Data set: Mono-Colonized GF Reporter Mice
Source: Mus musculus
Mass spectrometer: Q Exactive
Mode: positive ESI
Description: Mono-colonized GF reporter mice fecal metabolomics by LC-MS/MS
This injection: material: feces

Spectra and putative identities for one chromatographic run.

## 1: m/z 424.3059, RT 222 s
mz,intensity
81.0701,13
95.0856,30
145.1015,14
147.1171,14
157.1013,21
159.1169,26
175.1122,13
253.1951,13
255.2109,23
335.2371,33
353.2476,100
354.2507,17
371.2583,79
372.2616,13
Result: [M+NH4]+ of C24H38O5. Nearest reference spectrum 3-Dehydrocholic acid, CC(CCC(=O)O)C1CCC2C3C(O)CC4CC(=O)CCC4(C)C3CC(O)C12C; the fit is partial, so an isomer is as likely. Compound class: Steroids and steroid derivatives.
Assigned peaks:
81.0701: C6H9+
95.0856: C7H11+
145.1015: C11H13+
147.1171: C11H15+
157.1013: C12H13+
159.1169: C12H15+
335.2371: C24H31O+ (H11NO4 lost)
353.2476: C24H33O2+ (H9NO3 lost)
371.2583: C24H35O3+ (2 H2O + NH3 lost)

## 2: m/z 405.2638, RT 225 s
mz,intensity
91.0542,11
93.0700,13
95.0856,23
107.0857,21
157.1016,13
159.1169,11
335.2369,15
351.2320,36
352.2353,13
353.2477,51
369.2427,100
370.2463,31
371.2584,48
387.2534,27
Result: The ion is C24H37O5+. Likely class: Steroids and steroid derivatives. Confidence 1.00.
Assigned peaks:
91.0542: C7H7+
93.0700: C7H9+
95.0856: C7H11+
107.0857: C8H11+
157.1016: C12H13+
159.1169: C12H15+
351.2320: C24H31O2+ (3 H2O lost)
369.2427: C24H33O3+ (2 H2O lost)
387.2534: C24H35O4+ (H2O lost)

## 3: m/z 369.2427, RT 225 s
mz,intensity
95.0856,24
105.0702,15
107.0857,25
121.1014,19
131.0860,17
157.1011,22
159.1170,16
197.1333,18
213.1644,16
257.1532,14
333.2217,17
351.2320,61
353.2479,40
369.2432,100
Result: The ion is C24H33O3+. May be an in-source fragment. Confidence 0.90. May be an in-source fragment of 2.
Assigned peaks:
95.0856: C7H11+
105.0702: C8H9+
107.0857: C8H11+
121.1014: C9H13+
131.0860: C10H11+
157.1011: C12H13+
159.1170: C12H15+
197.1333: C15H17+
213.1644: C16H21+
257.1532: C17H21O2+
333.2217: C24H29O+ (2 H2O lost)
351.2320: C24H31O2+ (H2O lost)
369.2432: C24H33O3+ (precursor)

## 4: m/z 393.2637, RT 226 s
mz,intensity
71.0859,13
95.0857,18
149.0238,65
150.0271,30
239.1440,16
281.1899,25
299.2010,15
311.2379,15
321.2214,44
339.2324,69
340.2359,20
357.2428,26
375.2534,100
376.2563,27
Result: The ion is C23H37O5+. Confidence 0.98.
Assigned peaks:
71.0859: C5H11+
95.0857: C7H11+
149.0238: C8H5O3+
281.1899: C20H25O+
299.2010: C20H27O2+ (C3H10O3 lost)
311.2379: C22H31O+ (CH6O4 lost)
321.2214: C23H29O+ (H8O4 lost)
339.2324: C23H31O2+ (3 H2O lost)
357.2428: C23H33O3+ (2 H2O lost)
375.2534: C23H35O4+ (H2O lost)

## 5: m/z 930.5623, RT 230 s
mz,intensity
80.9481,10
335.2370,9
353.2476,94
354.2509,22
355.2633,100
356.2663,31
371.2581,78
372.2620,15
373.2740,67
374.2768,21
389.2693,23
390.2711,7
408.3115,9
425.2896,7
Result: No annotation.

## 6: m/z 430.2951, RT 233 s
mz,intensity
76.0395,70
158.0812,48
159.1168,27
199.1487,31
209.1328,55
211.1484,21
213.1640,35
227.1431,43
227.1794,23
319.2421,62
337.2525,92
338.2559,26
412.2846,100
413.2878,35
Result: The ion is C26H40NO4+. Likely class: Steroids and steroid derivatives. Confidence 1.00.
Assigned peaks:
76.0395: C2H6NO2+
158.0812: C7H12NO3+
159.1168: C12H15+
199.1487: C15H19+
209.1328: C16H17+
211.1484: C16H19+
213.1640: C16H21+
227.1431: C16H19O+
227.1794: C17H23+
319.2421: C24H31+
337.2525: C24H33O+ (C2H7NO3 lost)
412.2846: C26H38NO3+ (H2O lost)

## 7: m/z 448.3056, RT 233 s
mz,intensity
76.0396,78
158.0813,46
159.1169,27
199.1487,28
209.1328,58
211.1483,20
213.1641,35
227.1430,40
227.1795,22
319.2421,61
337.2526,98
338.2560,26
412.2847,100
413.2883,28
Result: The ion is C26H42NO5+. Confidence 1.00.
Assigned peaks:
76.0396: C2H6NO2+
158.0813: C7H12NO3+
159.1169: C12H15+
199.1487: C15H19+
209.1328: C16H17+
211.1483: C16H19+
213.1641: C16H21+
227.1430: C16H19O+
227.1795: C17H23+
319.2421: C24H31+
337.2526: C24H33O+
412.2847: C26H38NO3+ (2 H2O lost)

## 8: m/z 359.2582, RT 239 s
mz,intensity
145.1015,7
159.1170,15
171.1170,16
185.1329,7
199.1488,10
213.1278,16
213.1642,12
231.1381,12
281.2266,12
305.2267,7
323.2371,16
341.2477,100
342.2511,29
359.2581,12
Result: The ion is C23H35O3+. Confidence 1.00.
Assigned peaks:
145.1015: C11H13+
159.1170: C12H15+
171.1170: C13H15+
185.1329: C14H17+
199.1488: C15H19+
213.1278: C15H17O+
213.1642: C16H21+
231.1381: C15H19O2+
281.2266: C21H29+ (C2H6O3 lost)
305.2267: C23H29+ (3 H2O lost)
323.2371: C23H31O+ (2 H2O lost)
341.2477: C23H33O2+ (H2O lost)
359.2581: C23H35O3+ (precursor)

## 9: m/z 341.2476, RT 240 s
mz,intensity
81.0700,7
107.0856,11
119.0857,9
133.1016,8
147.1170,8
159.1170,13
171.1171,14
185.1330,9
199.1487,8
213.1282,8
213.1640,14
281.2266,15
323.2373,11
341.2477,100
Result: The ion is C23H33O2+. Likely class: Steroids and steroid derivatives. Confidence 1.00. Possibly an in-source product of 8.
Assigned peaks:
81.0700: C6H9+
107.0856: C8H11+
119.0857: C9H11+
133.1016: C10H13+
147.1170: C11H15+
159.1170: C12H15+
171.1171: C13H15+
185.1330: C14H17+
199.1487: C15H19+
213.1282: C15H17O+
213.1640: C16H21+
281.2266: C21H29+ (C2H4O2 lost)
323.2373: C23H31O+ (H2O lost)
341.2477: C23H33O2+ (precursor)

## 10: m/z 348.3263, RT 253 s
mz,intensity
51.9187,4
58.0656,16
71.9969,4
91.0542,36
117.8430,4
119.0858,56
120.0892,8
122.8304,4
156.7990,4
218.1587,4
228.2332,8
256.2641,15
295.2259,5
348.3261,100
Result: The ion is C23H42NO+. Likely class: Benzene and substituted derivatives. Confidence 0.99.
Assigned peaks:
58.0656: C3H8N+
91.0542: C7H7+
119.0858: C9H11+
228.2332: C14H30NO+
256.2641: C16H34NO+ (C7H8 lost)
348.3261: C23H42NO+ (precursor)

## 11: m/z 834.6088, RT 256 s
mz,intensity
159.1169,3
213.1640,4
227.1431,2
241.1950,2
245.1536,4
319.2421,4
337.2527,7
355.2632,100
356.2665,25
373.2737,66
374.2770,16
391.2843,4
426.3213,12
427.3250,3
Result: The ion is C48H84NO10+. Confidence 0.95.
Assigned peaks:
213.1640: C16H21+
245.1536: C16H21O2+
319.2421: C24H31+
337.2527: C24H33O+
355.2632: C24H35O2+
373.2737: C24H37O3+
426.3213: C24H44NO5+

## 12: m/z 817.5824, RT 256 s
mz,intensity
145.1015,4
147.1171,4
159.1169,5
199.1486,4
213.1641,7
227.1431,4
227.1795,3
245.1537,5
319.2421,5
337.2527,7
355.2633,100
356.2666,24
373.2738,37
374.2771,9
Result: The ion is C48H81O10+. Likely class: Steroids and steroid derivatives. Confidence 1.00.
Assigned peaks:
145.1015: C11H13+
159.1169: C12H15+
199.1486: C15H19+
213.1641: C16H21+
245.1537: C16H21O2+
319.2421: C24H31+
337.2527: C24H33O+
355.2633: C24H35O2+
373.2738: C24H37O3+
Structure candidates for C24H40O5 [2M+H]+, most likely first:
0.30 cholic acid, CC(CCC(=O)O)C1CCC2C3C(O)CC4CC(O)CCC4(C)C3CC(O)C12C
0.70 none of these
